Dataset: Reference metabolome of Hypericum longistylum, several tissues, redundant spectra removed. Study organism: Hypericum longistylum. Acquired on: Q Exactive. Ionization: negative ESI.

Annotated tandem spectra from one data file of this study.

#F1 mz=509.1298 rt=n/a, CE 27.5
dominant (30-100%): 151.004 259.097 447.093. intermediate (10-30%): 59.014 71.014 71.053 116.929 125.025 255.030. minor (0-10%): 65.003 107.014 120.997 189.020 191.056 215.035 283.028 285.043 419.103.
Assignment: Composition C23H25O13-; not identified further. Confidence 0.98.
Candidates for C21H22O11 [M+CH3COO]-, with the chance of each: 0.30 Astilbin, CC1OC(OC2C(=O)c3c(O)cc(O)cc3OC2c2ccc(O)c(O)c2)C(O)C(O)C1O; 0.70 none of these
Peak formulas, by exact mass: 59.014 = C2H3O2-; 65.003 = C4HO-; 71.014 = C3H3O2-; 125.025 = C6H5O3-; 191.056 = C7H11O6-; 215.035 = C12H7O4-; 259.097 = C15H15O4-; 447.093 = C21H19O11-

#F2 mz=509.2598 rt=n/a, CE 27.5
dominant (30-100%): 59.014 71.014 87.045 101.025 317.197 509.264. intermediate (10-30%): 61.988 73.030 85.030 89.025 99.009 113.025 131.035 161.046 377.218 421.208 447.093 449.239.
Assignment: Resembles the [M+HCOO]- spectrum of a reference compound (CC1OC(OCC2OC(OCC3CCC4CC3C4(C)C)C(O)C(O)C2O)C(O)C(O)C1O, m/z 507.2447); the precursor differs by +H2. Likely C22H40O10, observed as [M+HCOO]-. The link is tentative.
Peak formulas, by exact mass: 59.014 = C2H3O2-; 71.014 = C3H3O2-; 73.030 = C3H5O2-; 85.030 = C4H5O2-; 87.045 = C4H7O2-; 89.025 = C3H5O3-; 99.009 = C4H3O3-; 101.025 = C4H5O3-; 113.025 = C5H5O3-; 131.035 = C5H7O4-; 161.046 = C6H9O5-; 317.197 = C16H29O6-; 509.264 = C23H41O12- (precursor)

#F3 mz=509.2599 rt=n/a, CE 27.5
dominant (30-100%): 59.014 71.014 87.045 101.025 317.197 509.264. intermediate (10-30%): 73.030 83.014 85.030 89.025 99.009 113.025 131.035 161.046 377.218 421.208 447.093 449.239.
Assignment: Level 3: related to the [M+HCOO]- ion of a known compound, CC1OC(OCC2OC(OCC3CCC4CC3C4(C)C)C(O)C(O)C2O)C(O)C(O)C1O, with +H2 (+2.0157 Da). Ion C23H41O12-, neutral C22H40O10. The scaffold is a hypothesis.
Peak formulas, by exact mass: 59.014 = C2H3O2-; 71.014 = C3H3O2-; 73.030 = C3H5O2-; 83.014 = C4H3O2-; 85.030 = C4H5O2-; 87.045 = C4H7O2-; 89.025 = C3H5O3-; 99.009 = C4H3O3-; 101.025 = C4H5O3-; 113.025 = C5H5O3-; 131.035 = C5H7O4-; 161.046 = C6H9O5-; 317.197 = C16H29O6-; 509.264 = C23H41O12- (precursor)

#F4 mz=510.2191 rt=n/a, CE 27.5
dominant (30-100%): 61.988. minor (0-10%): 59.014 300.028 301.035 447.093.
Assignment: Precursor ion composition C21H36NO13-; no structure assigned.
Peak formulas, by exact mass: 59.014 = C2H3O2-

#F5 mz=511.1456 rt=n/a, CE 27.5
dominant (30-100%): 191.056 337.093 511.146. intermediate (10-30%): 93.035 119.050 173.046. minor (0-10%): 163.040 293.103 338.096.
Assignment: C23H27O13-; most likely C23H28O13 as [M-H]-. No structure assigned. Confidence 0.99.
Peak formulas, by exact mass: 93.035 = C6H5O-; 119.050 = C8H7O-; 163.040 = C9H7O3-; 173.046 = C7H9O5-; 191.056 = C7H11O6-; 293.103 = C15H17O6-; 337.093 = C16H17O8-; 511.146 = C23H27O13- (precursor)

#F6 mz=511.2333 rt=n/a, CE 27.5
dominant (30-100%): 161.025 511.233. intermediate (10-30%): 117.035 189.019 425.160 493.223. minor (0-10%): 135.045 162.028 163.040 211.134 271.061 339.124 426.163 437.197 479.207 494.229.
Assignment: C29H35O8-; most likely C29H36O8 as [M-H]-. No structure assigned. Confidence 0.98.
Peak formulas, by exact mass: 117.035 = C8H5O-; 135.045 = C8H7O2-; 161.025 = C9H5O3-; 163.040 = C9H7O3-; 211.134 = C12H19O3-; 271.061 = C15H11O5-; 339.124 = C20H19O5-; 425.160 = C24H25O7-; 437.197 = C26H29O6-; 479.207 = C28H31O7-; 493.223 = C29H33O7-; 511.233 = C29H35O8- (precursor)

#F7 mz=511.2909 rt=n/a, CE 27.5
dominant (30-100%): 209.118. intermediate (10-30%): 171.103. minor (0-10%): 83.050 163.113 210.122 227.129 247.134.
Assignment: C27H43O9-; most likely C27H44O9 as [M-H]-. No structure assigned. Confidence 0.94.
Peak formulas, by exact mass: 83.050 = C5H7O-; 163.113 = C11H15O-; 171.103 = C9H15O3-; 209.118 = C12H17O3-; 227.129 = C12H19O4-; 247.134 = C15H19O3-

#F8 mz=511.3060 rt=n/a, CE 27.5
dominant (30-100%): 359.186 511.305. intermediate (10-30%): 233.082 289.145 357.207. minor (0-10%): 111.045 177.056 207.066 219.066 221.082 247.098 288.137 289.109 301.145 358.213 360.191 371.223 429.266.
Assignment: C31H43O6-; most likely C31H44O6 as [M-H]-. No structure assigned. Confidence 0.99.
Peak formulas, by exact mass: 111.045 = C6H7O2-; 177.056 = C10H9O3-; 207.066 = C11H11O4-; 219.066 = C12H11O4-; 221.082 = C12H13O4-; 233.082 = C13H13O4-; 247.098 = C14H15O4-; 288.137 = C17H20O4-•; 289.109 = C16H17O5-; 289.145 = C17H21O4-; 301.145 = C18H21O4-; 357.207 = C22H29O4-; 359.186 = C21H27O5-; 371.223 = C23H31O4-; 429.266 = C26H37O5-; 511.305 = C31H43O6- (precursor)

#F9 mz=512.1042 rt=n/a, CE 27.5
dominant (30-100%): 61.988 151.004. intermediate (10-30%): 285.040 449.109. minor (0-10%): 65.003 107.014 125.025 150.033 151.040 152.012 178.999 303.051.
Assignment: Level 4: C21H22NO14-.
Peak formulas, by exact mass: 65.003 = C4HO-; 125.025 = C6H5O3-; 151.040 = C8H7O3-; 285.040 = C15H9O6-; 303.051 = C15H11O7-

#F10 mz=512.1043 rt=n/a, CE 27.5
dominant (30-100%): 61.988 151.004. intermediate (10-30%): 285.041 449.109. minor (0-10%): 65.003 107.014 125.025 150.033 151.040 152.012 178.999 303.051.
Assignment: Level 4: C21H22NO14-.
Peak formulas, by exact mass: 65.003 = C4HO-; 125.025 = C6H5O3-; 151.040 = C8H7O3-; 285.041 = C15H9O6-; 303.051 = C15H11O7-

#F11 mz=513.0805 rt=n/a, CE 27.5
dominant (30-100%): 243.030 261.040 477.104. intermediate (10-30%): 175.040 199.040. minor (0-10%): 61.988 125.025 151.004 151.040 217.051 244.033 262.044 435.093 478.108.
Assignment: C22H22ClO12-; most likely C22H22O12 as [M+Cl]-. No structure assigned. Confidence 0.95.
Peak formulas, by exact mass: 125.025 = C6H5O3-; 151.040 = C8H7O3-; 175.040 = C10H7O3-; 199.040 = C12H7O3-; 217.051 = C12H9O4-; 243.030 = C13H7O5-; 261.040 = C13H9O6-; 435.093 = C20H19O11-; 477.104 = C22H21O12-

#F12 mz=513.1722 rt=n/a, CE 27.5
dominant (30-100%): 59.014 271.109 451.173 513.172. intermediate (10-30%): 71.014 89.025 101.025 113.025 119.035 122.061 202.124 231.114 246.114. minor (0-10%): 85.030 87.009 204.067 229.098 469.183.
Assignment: C22H29N2O12-; most likely C22H30N2O12 as [M-H]-. No structure assigned. Confidence 0.93.
Peak formulas, by exact mass: 59.014 = C2H3O2-; 71.014 = C3H3O2-; 85.030 = C4H5O2-; 87.009 = C3H3O3-; 89.025 = C3H5O3-; 101.025 = C4H5O3-; 113.025 = C5H5O3-; 119.035 = C4H7O4-; 122.061 = C7H8NO-; 202.124 = C13H16NO-; 204.067 = C11H10NO3-; 229.098 = C13H13N2O2-; 231.114 = C13H15N2O2-; 246.114 = C14H16NO3-; 271.109 = C15H15N2O3-; 451.173 = C21H27N2O9-; 469.183 = C21H29N2O10-; 513.172 = C22H29N2O12- (precursor)
